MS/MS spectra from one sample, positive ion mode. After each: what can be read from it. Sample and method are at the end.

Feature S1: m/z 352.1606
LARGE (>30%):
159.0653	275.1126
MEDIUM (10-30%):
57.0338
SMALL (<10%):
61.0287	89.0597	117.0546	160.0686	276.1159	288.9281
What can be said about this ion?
C14H26NO9+; most likely C14H22O9 as [M+NH4]+. No structure assigned. (p = 0.97). Retention time: 4.6 min.
Chance of each structure for C14H22O9 [M+NH4]+: [2-acetyloxy-3-(2,3-diacetyloxypropoxy)propyl] acetate, CC(=O)OCC(COCC(COC(C)=O)OC(C)=O)OC(C)=O (45%); CC(=O)OCC(COC(C)=O)OC(COC(C)=O)COC(C)=O (13%); CC(=O)OCC(COC(C)=O)OCC(COC(C)=O)OC(C)=O (9%); none of these (33%)
Peak formulas, by exact mass: m/z 57.0338 C3H5O+; m/z 117.0546 C5H9O3+; m/z 159.0653 C7H11O4+ loss of C7H15NO5; m/z 275.1126 C12H19O7+ loss of C2H7NO2

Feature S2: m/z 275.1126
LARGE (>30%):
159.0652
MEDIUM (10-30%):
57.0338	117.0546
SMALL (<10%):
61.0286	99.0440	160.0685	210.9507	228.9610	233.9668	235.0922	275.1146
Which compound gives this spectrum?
Ion formula C12H19O7+; adduct and structure open. This ion alone may not settle the call. (p = 0.95). Retention time: 4.2 min.
Peak formulas, by exact mass: m/z 57.0338 C3H5O+; m/z 117.0546 C5H9O3+ loss of C7H10O4; m/z 159.0652 C7H11O4+ loss of C5H8O3; m/z 275.1146 C12H19O7+ precursor

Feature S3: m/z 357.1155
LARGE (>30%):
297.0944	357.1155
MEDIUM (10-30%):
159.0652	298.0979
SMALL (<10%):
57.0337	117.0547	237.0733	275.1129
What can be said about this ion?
C14H22NaO9+; most likely C14H22O9 as [M+Na]+. No structure assigned. (p = 0.99). Retention time: 4.5 min.
Chance of each structure for C14H22O9 [M+Na]+: [2-acetyloxy-3-(2,3-diacetyloxypropoxy)propyl] acetate, CC(=O)OCC(COCC(COC(C)=O)OC(C)=O)OC(C)=O (43%); CC(=O)OCC(COC(C)=O)OCC(COC(C)=O)OC(C)=O (13%); CC(=O)OCC(COC(C)=O)OC(COC(C)=O)COC(C)=O (9%); none of these (35%)
Peak formulas, by exact mass: m/z 159.0652 C7H11O4+ loss of C7H11NaO5; m/z 237.0733 C10H14NaO5+ loss of C4H8O4; m/z 275.1129 C12H19O7+ loss of C2H3NaO2; m/z 297.0944 C12H18NaO7+ loss of C2H4O2; m/z 357.1155 C14H22NaO9+ precursor

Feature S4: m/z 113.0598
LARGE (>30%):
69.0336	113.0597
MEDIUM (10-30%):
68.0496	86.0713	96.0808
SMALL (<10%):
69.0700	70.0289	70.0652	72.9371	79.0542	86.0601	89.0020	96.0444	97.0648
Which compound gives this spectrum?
Ion formula C6H9O2+; adduct and structure open. (p = 0.99). Retention time: 4.4 min.
Chance of each structure for C6H10O3 [M+H-H2O]+: (Hydroxyethyl)methacrylate, C=C(C)C(=O)OCCO (27%); 2-hydroxyethyl but-2-enoate, CC=CC(=O)OCCO (4%); none of these (69%)
Peak formulas, by exact mass: m/z 69.0336 C4H5O+ loss of C2H4O; m/z 69.0700 C5H9+ loss of CO2; m/z 113.0597 C6H9O2+ precursor

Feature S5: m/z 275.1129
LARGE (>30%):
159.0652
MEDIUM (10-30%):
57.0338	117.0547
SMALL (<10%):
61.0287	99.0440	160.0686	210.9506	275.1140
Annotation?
Ion formula C12H19O7+; adduct and structure open. May be an in-source fragment. (p = 0.91). Retention time: 4.6 min.
Peak formulas, by exact mass: m/z 57.0338 C3H5O+; m/z 117.0547 C5H9O3+ loss of C7H10O4; m/z 159.0652 C7H11O4+ loss of C5H8O3; m/z 275.1140 C12H19O7+ precursor

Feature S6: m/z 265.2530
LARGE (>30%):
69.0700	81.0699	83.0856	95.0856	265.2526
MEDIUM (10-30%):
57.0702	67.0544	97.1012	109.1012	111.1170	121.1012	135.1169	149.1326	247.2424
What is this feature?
Ion formula C18H33O+; adduct and structure open. (p = 1.00). Retention time: 4.8 min.
Peak formulas, by exact mass: m/z 57.0702 C4H9+; m/z 67.0544 C5H7+ loss of C13H26O; m/z 69.0700 C5H9+ loss of C13H24O; m/z 81.0699 C6H9+ loss of C12H24O; m/z 83.0856 C6H11+ loss of C12H22O; m/z 95.0856 C7H11+ loss of C11H22O; m/z 97.1012 C7H13+ loss of C11H20O; m/z 109.1012 C8H13+ loss of C10H20O; m/z 111.1170 C8H15+ loss of C10H18O; m/z 121.1012 C9H13+ loss of C9H20O; m/z 135.1169 C10H15+ loss of C8H18O; m/z 149.1326 C11H17+ loss of C7H16O; m/z 247.2424 C18H31+ loss of H2O; m/z 265.2526 C18H33O+ precursor

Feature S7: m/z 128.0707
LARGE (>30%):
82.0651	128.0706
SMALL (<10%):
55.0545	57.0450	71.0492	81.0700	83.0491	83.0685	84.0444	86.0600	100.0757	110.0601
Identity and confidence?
Ion formula C6H10NO2+; adduct and structure open. (p = 1.00). Retention time: 4.5 min.
Peak formulas, by exact mass: m/z 55.0545 C4H7+ loss of C2H3NO2; m/z 82.0651 C5H8N+ loss of CH2O2; m/z 84.0444 C4H6NO+ loss of C2H4O; m/z 86.0600 C4H8NO+ loss of C2H2O; m/z 100.0757 C5H10NO+ loss of CO; m/z 110.0601 C6H8NO+ loss of H2O; m/z 128.0706 C6H10NO2+ precursor

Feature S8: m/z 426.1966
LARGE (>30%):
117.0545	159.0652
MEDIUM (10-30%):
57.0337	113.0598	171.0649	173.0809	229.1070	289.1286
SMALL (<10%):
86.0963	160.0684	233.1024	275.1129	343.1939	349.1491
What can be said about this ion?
C17H32NO11+; most likely C17H28O11 as [M+NH4]+. No structure assigned. (p = 0.96). Retention time: 4.2 min.
Peak formulas, by exact mass: m/z 57.0337 C3H5O+; m/z 113.0598 C6H9O2+; m/z 117.0545 C5H9O3+; m/z 159.0652 C7H11O4+; m/z 171.0649 C8H11O4+; m/z 173.0809 C8H13O4+; m/z 229.1070 C11H17O5+ loss of C6H15NO6; m/z 233.1024 C10H17O6+ loss of C7H15NO5; m/z 275.1129 C12H19O7+ loss of C5H13NO4; m/z 289.1286 C13H21O7+ loss of C4H11NO4; m/z 349.1491 C15H25O9+ loss of C2H7NO2

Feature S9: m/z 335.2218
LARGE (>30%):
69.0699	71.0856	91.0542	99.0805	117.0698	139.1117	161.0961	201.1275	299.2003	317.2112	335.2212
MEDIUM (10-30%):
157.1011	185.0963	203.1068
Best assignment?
Ion formula C20H31O4+; adduct and structure open. (p = 1.00). Retention time: 4.8 min.
Peak formulas, by exact mass: m/z 69.0699 C5H9+; m/z 71.0856 C5H11+; m/z 91.0542 C7H7+; m/z 99.0805 C6H11O+; m/z 117.0698 C9H9+; m/z 139.1117 C9H15O+ loss of C11H16O3; m/z 157.1011 C12H13+ loss of C8H18O4; m/z 161.0961 C11H13O+ loss of C9H18O3; m/z 201.1275 C14H17O+ loss of C6H14O3; m/z 203.1068 C13H15O2+ loss of C7H16O2; m/z 299.2003 C20H27O2+ loss of 2 H2O; m/z 317.2112 C20H29O3+ loss of H2O; m/z 335.2212 C20H31O4+ precursor

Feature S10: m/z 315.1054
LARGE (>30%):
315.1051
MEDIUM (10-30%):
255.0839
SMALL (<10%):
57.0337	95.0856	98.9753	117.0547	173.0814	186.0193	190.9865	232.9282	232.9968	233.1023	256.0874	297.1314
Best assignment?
C12H20NaO8+; most likely C12H20O8 as [M+Na]+. No structure assigned. Likely class: Glycerolipids. (p = 0.95). Retention time: 4.2 min.
Chance of each structure for C12H20O8 [M+Na]+: [3-(2,3-diacetyloxypropoxy)-2-hydroxypropyl] acetate, CC(=O)OCC(O)COCC(COC(C)=O)OC(C)=O (33%); CC(=O)OCC(COCC(CO)OC(C)=O)OC(C)=O (16%); [2-(2,3-diacetyloxypropoxy)-3-hydroxypropyl] acetate, CC(=O)OCC(CO)OCC(COC(C)=O)OC(C)=O (9%); [3-acetyloxy-2-(2-acetyloxy-1-methoxyethoxy)propyl] acetate, COC(COC(C)=O)OC(COC(C)=O)COC(C)=O (3%); none of these (39%)
Peak formulas, by exact mass: m/z 57.0337 C3H5O+; m/z 95.0856 C7H11+; m/z 117.0547 C5H9O3+ loss of C7H11NaO5; m/z 173.0814 C8H13O4+ loss of C4H7NaO4; m/z 233.1023 C10H17O6+ loss of C2H3NaO2; m/z 255.0839 C10H16NaO6+ loss of C2H4O2; m/z 315.1051 C12H20NaO8+ precursor

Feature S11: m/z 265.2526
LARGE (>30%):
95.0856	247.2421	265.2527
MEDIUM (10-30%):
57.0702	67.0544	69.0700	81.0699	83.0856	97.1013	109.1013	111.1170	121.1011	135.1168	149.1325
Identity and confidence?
Ion formula C18H33O+; adduct and structure open. (p = 1.00). Retention time: 4.6 min.
Peak formulas, by exact mass: m/z 57.0702 C4H9+; m/z 67.0544 C5H7+ loss of C13H26O; m/z 69.0700 C5H9+ loss of C13H24O; m/z 81.0699 C6H9+ loss of C12H24O; m/z 83.0856 C6H11+ loss of C12H22O; m/z 95.0856 C7H11+ loss of C11H22O; m/z 97.1013 C7H13+ loss of C11H20O; m/z 109.1013 C8H13+ loss of C10H20O; m/z 111.1170 C8H15+ loss of C10H18O; m/z 121.1011 C9H13+ loss of C9H20O; m/z 135.1168 C10H15+ loss of C8H18O; m/z 149.1325 C11H17+ loss of C7H16O; m/z 247.2421 C18H31+ loss of H2O; m/z 265.2527 C18H33O+ precursor

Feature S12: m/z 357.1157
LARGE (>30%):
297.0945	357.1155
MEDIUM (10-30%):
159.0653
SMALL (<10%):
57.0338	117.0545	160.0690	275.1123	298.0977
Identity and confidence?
C14H22NaO9+; most likely C14H22O9 as [M+Na]+. No structure assigned. (p = 0.99). Retention time: 4.4 min.
Chance of each structure for C14H22O9 [M+Na]+: [2-acetyloxy-3-(2,3-diacetyloxypropoxy)propyl] acetate, CC(=O)OCC(COCC(COC(C)=O)OC(C)=O)OC(C)=O (43%); CC(=O)OCC(COC(C)=O)OCC(COC(C)=O)OC(C)=O (13%); CC(=O)OCC(COC(C)=O)OC(COC(C)=O)COC(C)=O (9%); none of these (35%)
Peak formulas, by exact mass: m/z 159.0653 C7H11O4+ loss of C7H11NaO5; m/z 275.1123 C12H19O7+ loss of C2H3NaO2; m/z 297.0945 C12H18NaO7+ loss of C2H4O2; m/z 357.1155 C14H22NaO9+ precursor

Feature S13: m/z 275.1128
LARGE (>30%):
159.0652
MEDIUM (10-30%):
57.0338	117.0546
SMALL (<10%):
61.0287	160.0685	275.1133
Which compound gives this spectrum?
Tentative composition C12H19O7+. May be an in-source fragment. (p = 0.86). Retention time: 4.4 min.
Peak formulas, by exact mass: m/z 57.0338 C3H5O+; m/z 117.0546 C5H9O3+ loss of C7H10O4; m/z 159.0652 C7H11O4+ loss of C5H8O3; m/z 275.1133 C12H19O7+ precursor

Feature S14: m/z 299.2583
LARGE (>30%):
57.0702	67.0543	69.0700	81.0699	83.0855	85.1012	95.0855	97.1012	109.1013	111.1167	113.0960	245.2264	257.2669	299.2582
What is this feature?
Ion formula C18H35O3+; adduct and structure open. (p = 1.00). Retention time: 4.6 min.
Peak formulas, by exact mass: m/z 57.0702 C4H9+; m/z 67.0543 C5H7+; m/z 69.0700 C5H9+; m/z 81.0699 C6H9+; m/z 83.0855 C6H11+; m/z 85.1012 C6H13+; m/z 95.0855 C7H11+; m/z 97.1012 C7H13+; m/z 109.1013 C8H13+ loss of C10H22O3; m/z 111.1167 C8H15+ loss of C10H20O3; m/z 113.0960 C7H13O+ loss of C11H22O2; m/z 245.2264 C18H29+ loss of 3 H2O; m/z 299.2582 C18H35O3+ precursor

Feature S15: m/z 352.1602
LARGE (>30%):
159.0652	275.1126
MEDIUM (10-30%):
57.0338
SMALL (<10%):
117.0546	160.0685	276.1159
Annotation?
C14H26NO9+; most likely C14H22O9 as [M+NH4]+. No structure assigned. (p = 0.98). Retention time: 4.5 min.
Chance of each structure for C14H22O9 [M+NH4]+: [2-acetyloxy-3-(2,3-diacetyloxypropoxy)propyl] acetate, CC(=O)OCC(COCC(COC(C)=O)OC(C)=O)OC(C)=O (45%); CC(=O)OCC(COC(C)=O)OC(COC(C)=O)COC(C)=O (13%); CC(=O)OCC(COC(C)=O)OCC(COC(C)=O)OC(C)=O (9%); none of these (33%)
Peak formulas, by exact mass: m/z 57.0338 C3H5O+; m/z 117.0546 C5H9O3+; m/z 159.0652 C7H11O4+ loss of C7H15NO5; m/z 275.1126 C12H19O7+ loss of C2H7NO2

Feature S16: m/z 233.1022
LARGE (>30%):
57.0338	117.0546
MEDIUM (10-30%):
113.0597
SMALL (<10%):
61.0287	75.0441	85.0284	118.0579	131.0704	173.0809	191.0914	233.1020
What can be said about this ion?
Ion formula C10H17O6+; adduct and structure open. (p = 1.00). Retention time: 4.9 min.
Peak formulas, by exact mass: m/z 57.0338 C3H5O+ loss of C7H12O5; m/z 61.0287 C2H5O2+ loss of C8H12O4; m/z 75.0441 C3H7O2+ loss of C7H10O4; m/z 113.0597 C6H9O2+ loss of C4H8O4; m/z 117.0546 C5H9O3+ loss of C5H8O3; m/z 173.0809 C8H13O4+ loss of C2H4O2; m/z 191.0914 C8H15O5+ loss of C2H2O; m/z 233.1020 C10H17O6+ precursor

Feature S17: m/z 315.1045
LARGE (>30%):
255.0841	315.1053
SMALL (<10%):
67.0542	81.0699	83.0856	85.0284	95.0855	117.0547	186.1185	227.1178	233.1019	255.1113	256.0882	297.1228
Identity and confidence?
C12H20NaO8+; most likely C12H20O8 as [M+Na]+. No structure assigned. (p = 0.96). Retention time: 4.9 min.
Chance of each structure for C12H20O8 [M+Na]+: [3-(2,3-diacetyloxypropoxy)-2-hydroxypropyl] acetate, CC(=O)OCC(O)COCC(COC(C)=O)OC(C)=O (10%); CC(=O)OCC(COCC(CO)OC(C)=O)OC(C)=O (6%); [2-(2,3-diacetyloxypropoxy)-3-hydroxypropyl] acetate, CC(=O)OCC(CO)OCC(COC(C)=O)OC(C)=O (5%); none of these (79%)
Peak formulas, by exact mass: m/z 67.0542 C5H7+; m/z 81.0699 C6H9+; m/z 83.0856 C6H11+; m/z 85.0284 C4H5O2+; m/z 95.0855 C7H11+; m/z 117.0547 C5H9O3+ loss of C7H11NaO5; m/z 233.1019 C10H17O6+ loss of C2H3NaO2; m/z 255.0841 C10H16NaO6+ loss of C2H4O2; m/z 315.1053 C12H20NaO8+ precursor

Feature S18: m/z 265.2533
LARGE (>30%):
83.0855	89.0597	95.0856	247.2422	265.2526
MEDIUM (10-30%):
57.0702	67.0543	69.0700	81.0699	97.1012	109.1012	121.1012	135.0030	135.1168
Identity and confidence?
Ion formula C18H33O+; adduct and structure open. (p = 1.00). Retention time: 4.4 min.
Peak formulas, by exact mass: m/z 57.0702 C4H9+; m/z 67.0543 C5H7+ loss of C13H26O; m/z 69.0700 C5H9+ loss of C13H24O; m/z 81.0699 C6H9+ loss of C12H24O; m/z 83.0855 C6H11+ loss of C12H22O; m/z 95.0856 C7H11+ loss of C11H22O; m/z 97.1012 C7H13+ loss of C11H20O; m/z 109.1012 C8H13+ loss of C10H20O; m/z 121.1012 C9H13+ loss of C9H20O; m/z 135.1168 C10H15+ loss of C8H18O; m/z 247.2422 C18H31+ loss of H2O; m/z 265.2526 C18H33O+ precursor

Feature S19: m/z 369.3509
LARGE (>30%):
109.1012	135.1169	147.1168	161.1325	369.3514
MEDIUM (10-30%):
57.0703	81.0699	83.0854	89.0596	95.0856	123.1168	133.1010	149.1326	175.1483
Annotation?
Ion formula C27H45+; adduct and structure open. (p = 1.00). Retention time: 4.6 min.
Peak formulas, by exact mass: m/z 57.0703 C4H9+; m/z 81.0699 C6H9+; m/z 83.0854 C6H11+; m/z 95.0856 C7H11+; m/z 109.1012 C8H13+; m/z 123.1168 C9H15+; m/z 133.1010 C10H13+; m/z 135.1169 C10H15+; m/z 147.1168 C11H15+; m/z 149.1326 C11H17+; m/z 161.1325 C12H17+; m/z 175.1483 C13H19+ loss of C14H26; m/z 369.3514 C27H45+ precursor

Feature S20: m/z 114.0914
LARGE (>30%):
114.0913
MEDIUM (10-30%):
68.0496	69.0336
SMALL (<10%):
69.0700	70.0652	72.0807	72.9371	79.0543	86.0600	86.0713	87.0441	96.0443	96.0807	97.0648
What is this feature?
Ion formula C6H12NO+; adduct and structure open. (p = 1.00). Retention time: 4.3 min.
Peak formulas, by exact mass: m/z 68.0496 C4H6N+ loss of C2H6O; m/z 69.0336 C4H5O+ loss of C2H7N; m/z 69.0700 C5H9+ loss of CH3NO; m/z 70.0652 C4H8N+ loss of C2H4O; m/z 72.0807 C4H10N+ loss of C2H2O; m/z 79.0543 C6H7+ loss of H2O + NH3; m/z 86.0600 C4H8NO+ loss of C2H4; m/z 96.0807 C6H10N+ loss of H2O; m/z 97.0648 C6H9O+ loss of NH3; m/z 114.0913 C6H12NO+ precursor

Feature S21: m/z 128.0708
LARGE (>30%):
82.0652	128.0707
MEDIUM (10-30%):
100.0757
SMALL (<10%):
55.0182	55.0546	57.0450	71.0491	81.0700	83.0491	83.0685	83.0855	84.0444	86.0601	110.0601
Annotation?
Ion formula C6H10NO2+; adduct and structure open. (p = 1.00). Retention time: 4.6 min.
Peak formulas, by exact mass: m/z 55.0546 C4H7+ loss of C2H3NO2; m/z 82.0652 C5H8N+ loss of CH2O2; m/z 84.0444 C4H6NO+ loss of C2H4O; m/z 86.0601 C4H8NO+ loss of C2H2O; m/z 100.0757 C5H10NO+ loss of CO; m/z 110.0601 C6H8NO+ loss of H2O; m/z 128.0707 C6H10NO2+ precursor

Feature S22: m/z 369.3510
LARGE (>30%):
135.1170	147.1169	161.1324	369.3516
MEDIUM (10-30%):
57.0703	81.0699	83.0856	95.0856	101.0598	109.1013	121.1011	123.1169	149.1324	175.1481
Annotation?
Ion formula C27H45+; adduct and structure open. (p = 1.00). Retention time: 4.8 min.
Peak formulas, by exact mass: m/z 57.0703 C4H9+; m/z 81.0699 C6H9+; m/z 83.0856 C6H11+; m/z 95.0856 C7H11+; m/z 109.1013 C8H13+; m/z 121.1011 C9H13+; m/z 123.1169 C9H15+; m/z 135.1170 C10H15+; m/z 147.1169 C11H15+; m/z 149.1324 C11H17+; m/z 161.1324 C12H17+; m/z 175.1481 C13H19+ loss of C14H26; m/z 369.3516 C27H45+ precursor

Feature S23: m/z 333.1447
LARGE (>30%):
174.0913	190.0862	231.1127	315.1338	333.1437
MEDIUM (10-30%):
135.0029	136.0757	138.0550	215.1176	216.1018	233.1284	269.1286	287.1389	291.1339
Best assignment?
Tentative composition C17H21N2O5+. (p = 0.88). Retention time: 4.2 min.
Peak formulas, by exact mass: m/z 135.0029 C2H3N2O5+ loss of C15H18; m/z 136.0757 C8H10NO+ loss of C9H11NO4; m/z 138.0550 C7H8NO2+ loss of C10H13NO3; m/z 174.0913 C11H12NO+ loss of C6H9NO4; m/z 190.0862 C11H12NO2+ loss of C6H9NO3; m/z 215.1176 C13H15N2O+ loss of C4H6O4; m/z 216.1018 C13H14NO2+ loss of C4H7NO3; m/z 231.1127 C13H15N2O2+ loss of C4H6O3; m/z 233.1284 C13H17N2O2+ loss of C4H4O3; m/z 269.1286 C16H17N2O2+ loss of CH2O2 + H2O; m/z 287.1389 C16H19N2O3+ loss of CH2O2; m/z 291.1339 C15H19N2O4+ loss of C2H2O; m/z 315.1338 C17H19N2O4+ loss of H2O; m/z 333.1437 C17H21N2O5+ precursor

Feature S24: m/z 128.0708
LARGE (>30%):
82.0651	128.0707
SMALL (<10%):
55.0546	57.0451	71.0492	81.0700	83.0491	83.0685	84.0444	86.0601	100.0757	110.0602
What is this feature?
Ion formula C6H10NO2+; adduct and structure open. (p = 1.00). Retention time: 4.9 min.
Peak formulas, by exact mass: m/z 55.0546 C4H7+ loss of C2H3NO2; m/z 82.0651 C5H8N+ loss of CH2O2; m/z 84.0444 C4H6NO+ loss of C2H4O; m/z 86.0601 C4H8NO+ loss of C2H2O; m/z 100.0757 C5H10NO+ loss of CO; m/z 110.0602 C6H8NO+ loss of H2O; m/z 128.0707 C6H10NO2+ precursor

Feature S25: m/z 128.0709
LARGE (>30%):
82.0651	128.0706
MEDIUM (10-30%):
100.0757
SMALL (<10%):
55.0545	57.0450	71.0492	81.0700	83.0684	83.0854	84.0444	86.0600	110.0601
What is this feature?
Ion formula C6H10NO2+; adduct and structure open. (p = 1.00). Retention time: 4.7 min.
Peak formulas, by exact mass: m/z 55.0545 C4H7+ loss of C2H3NO2; m/z 82.0651 C5H8N+ loss of CH2O2; m/z 84.0444 C4H6NO+ loss of C2H4O; m/z 86.0600 C4H8NO+ loss of C2H2O; m/z 100.0757 C5H10NO+ loss of CO; m/z 110.0601 C6H8NO+ loss of H2O; m/z 128.0706 C6H10NO2+ precursor

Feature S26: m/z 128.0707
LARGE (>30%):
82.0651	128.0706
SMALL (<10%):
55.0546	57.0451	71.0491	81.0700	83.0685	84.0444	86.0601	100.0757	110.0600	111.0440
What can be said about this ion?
Ion formula C6H10NO2+; adduct and structure open. (p = 1.00). Retention time: 4.4 min.
Peak formulas, by exact mass: m/z 55.0546 C4H7+ loss of C2H3NO2; m/z 82.0651 C5H8N+ loss of CH2O2; m/z 84.0444 C4H6NO+ loss of C2H4O; m/z 86.0601 C4H8NO+ loss of C2H2O; m/z 100.0757 C5H10NO+ loss of CO; m/z 110.0600 C6H8NO+ loss of H2O; m/z 128.0706 C6H10NO2+ precursor

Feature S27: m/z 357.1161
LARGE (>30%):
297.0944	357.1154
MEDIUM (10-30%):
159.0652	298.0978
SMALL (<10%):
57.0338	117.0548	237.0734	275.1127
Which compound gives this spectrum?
C14H22NaO9+; most likely C14H22O9 as [M+Na]+. No structure assigned. (p = 0.99). Retention time: 4.6 min.
Chance of each structure for C14H22O9 [M+Na]+: [2-acetyloxy-3-(2,3-diacetyloxypropoxy)propyl] acetate, CC(=O)OCC(COCC(COC(C)=O)OC(C)=O)OC(C)=O (43%); CC(=O)OCC(COC(C)=O)OCC(COC(C)=O)OC(C)=O (13%); CC(=O)OCC(COC(C)=O)OC(COC(C)=O)COC(C)=O (9%); none of these (35%)
Peak formulas, by exact mass: m/z 159.0652 C7H11O4+ loss of C7H11NaO5; m/z 237.0734 C10H14NaO5+ loss of C4H8O4; m/z 275.1127 C12H19O7+ loss of C2H3NaO2; m/z 297.0944 C12H18NaO7+ loss of C2H4O2; m/z 357.1154 C14H22NaO9+ precursor

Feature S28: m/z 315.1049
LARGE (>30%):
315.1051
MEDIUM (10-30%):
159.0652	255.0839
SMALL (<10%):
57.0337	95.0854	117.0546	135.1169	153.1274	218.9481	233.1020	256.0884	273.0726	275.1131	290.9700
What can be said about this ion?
C12H20NaO8+; most likely C12H20O8 as [M+Na]+. No structure assigned. (p = 0.98). Retention time: 4.5 min.
Chance of each structure for C12H20O8 [M+Na]+: CC(=O)OCC(COCC(CO)OC(C)=O)OC(C)=O (11%); [3-(2,3-diacetyloxypropoxy)-2-hydroxypropyl] acetate, CC(=O)OCC(O)COCC(COC(C)=O)OC(C)=O (8%); [2-(2,3-diacetyloxypropoxy)-3-hydroxypropyl] acetate, CC(=O)OCC(CO)OCC(COC(C)=O)OC(C)=O (4%); none of these (77%)
Peak formulas, by exact mass: m/z 57.0337 C3H5O+; m/z 95.0854 C7H11+; m/z 117.0546 C5H9O3+ loss of C7H11NaO5; m/z 135.1169 C10H15+ loss of C2H5NaO8; m/z 153.1274 C10H17O+ loss of C2H3NaO7; m/z 159.0652 C7H11O4+ loss of C5H9NaO4; m/z 233.1020 C10H17O6+ loss of C2H3NaO2; m/z 255.0839 C10H16NaO6+ loss of C2H4O2; m/z 275.1131 C12H19O7+ loss of HNaO; m/z 315.1051 C12H20NaO8+ precursor

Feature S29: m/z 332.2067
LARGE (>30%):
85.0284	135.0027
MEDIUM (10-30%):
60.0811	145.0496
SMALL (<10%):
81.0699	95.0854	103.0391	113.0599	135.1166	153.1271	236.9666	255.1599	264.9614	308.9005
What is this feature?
acylcarnitine; CAR 9:1;O2; C16H29NO6; [M+H]+. Retention time: 4.3 min.
Peak formulas, by exact mass: m/z 60.0811 C3H10N+; m/z 81.0699 C6H9+; m/z 85.0284 C4H5O2+; m/z 113.0599 C6H9O2+; m/z 145.0496 C6H9O4+ loss of C10H21NO2; m/z 255.1599 C14H23O4+ loss of C2H7NO2

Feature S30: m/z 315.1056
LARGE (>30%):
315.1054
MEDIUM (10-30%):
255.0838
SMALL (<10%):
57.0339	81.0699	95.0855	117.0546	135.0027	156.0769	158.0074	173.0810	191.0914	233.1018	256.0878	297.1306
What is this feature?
C12H20NaO8+; most likely C12H20O8 as [M+Na]+. No structure assigned. Likely class: Glycerolipids. (p = 0.97). Retention time: 4.3 min.
Chance of each structure for C12H20O8 [M+Na]+: [3-(2,3-diacetyloxypropoxy)-2-hydroxypropyl] acetate, CC(=O)OCC(O)COCC(COC(C)=O)OC(C)=O (33%); CC(=O)OCC(COCC(CO)OC(C)=O)OC(C)=O (16%); [2-(2,3-diacetyloxypropoxy)-3-hydroxypropyl] acetate, CC(=O)OCC(CO)OCC(COC(C)=O)OC(C)=O (9%); [3-acetyloxy-2-(2-acetyloxy-1-methoxyethoxy)propyl] acetate, COC(COC(C)=O)OC(COC(C)=O)COC(C)=O (3%); none of these (39%)
Peak formulas, by exact mass: m/z 57.0339 C3H5O+; m/z 117.0546 C5H9O3+ loss of C7H11NaO5; m/z 233.1018 C10H17O6+ loss of C2H3NaO2; m/z 255.0838 C10H16NaO6+ loss of C2H4O2; m/z 315.1054 C12H20NaO8+ precursor

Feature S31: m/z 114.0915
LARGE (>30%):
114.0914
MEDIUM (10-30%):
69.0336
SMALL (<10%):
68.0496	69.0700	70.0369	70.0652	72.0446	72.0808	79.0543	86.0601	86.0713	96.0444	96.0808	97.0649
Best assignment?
Ion formula C6H12NO+; adduct and structure open. (p = 1.00). Retention time: 4.9 min.
Peak formulas, by exact mass: m/z 68.0496 C4H6N+ loss of C2H6O; m/z 69.0336 C4H5O+ loss of C2H7N; m/z 69.0700 C5H9+ loss of CH3NO; m/z 70.0652 C4H8N+ loss of C2H4O; m/z 72.0446 C3H6NO+ loss of C3H6; m/z 72.0808 C4H10N+ loss of C2H2O; m/z 79.0543 C6H7+ loss of H2O + NH3; m/z 86.0601 C4H8NO+ loss of C2H4; m/z 96.0808 C6H10N+ loss of H2O; m/z 97.0649 C6H9O+ loss of NH3; m/z 114.0914 C6H12NO+ precursor

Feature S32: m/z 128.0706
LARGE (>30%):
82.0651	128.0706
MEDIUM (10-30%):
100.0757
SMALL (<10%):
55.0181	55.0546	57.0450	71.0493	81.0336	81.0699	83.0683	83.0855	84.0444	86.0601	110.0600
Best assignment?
Ion formula C6H10NO2+; adduct and structure open. (p = 1.00). Retention time: 4.2 min.
Peak formulas, by exact mass: m/z 55.0546 C4H7+ loss of C2H3NO2; m/z 71.0493 C4H7O+ loss of C2H3NO; m/z 82.0651 C5H8N+ loss of CH2O2; m/z 84.0444 C4H6NO+ loss of C2H4O; m/z 86.0601 C4H8NO+ loss of C2H2O; m/z 100.0757 C5H10NO+ loss of CO; m/z 110.0600 C6H8NO+ loss of H2O; m/z 128.0706 C6H10NO2+ precursor

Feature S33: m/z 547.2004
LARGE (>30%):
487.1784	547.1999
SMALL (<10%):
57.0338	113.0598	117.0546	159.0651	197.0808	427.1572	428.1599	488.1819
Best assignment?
C22H36NaO14+; most likely C22H36O14 as [M+Na]+. No structure assigned. Likely class: Glycerolipids. (p = 0.98). Retention time: 4.6 min.
Peak formulas, by exact mass: m/z 57.0338 C3H5O+; m/z 117.0546 C5H9O3+; m/z 427.1572 C18H28NaO10+ loss of C4H8O4; m/z 487.1784 C20H32NaO12+ loss of C2H4O2; m/z 547.1999 C22H36NaO14+ precursor

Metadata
MS platform: Q Exactive
Preparation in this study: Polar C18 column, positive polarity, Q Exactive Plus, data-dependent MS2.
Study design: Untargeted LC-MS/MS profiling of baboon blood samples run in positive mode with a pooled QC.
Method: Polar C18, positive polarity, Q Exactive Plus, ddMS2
Run type: pooled QC
Dataset: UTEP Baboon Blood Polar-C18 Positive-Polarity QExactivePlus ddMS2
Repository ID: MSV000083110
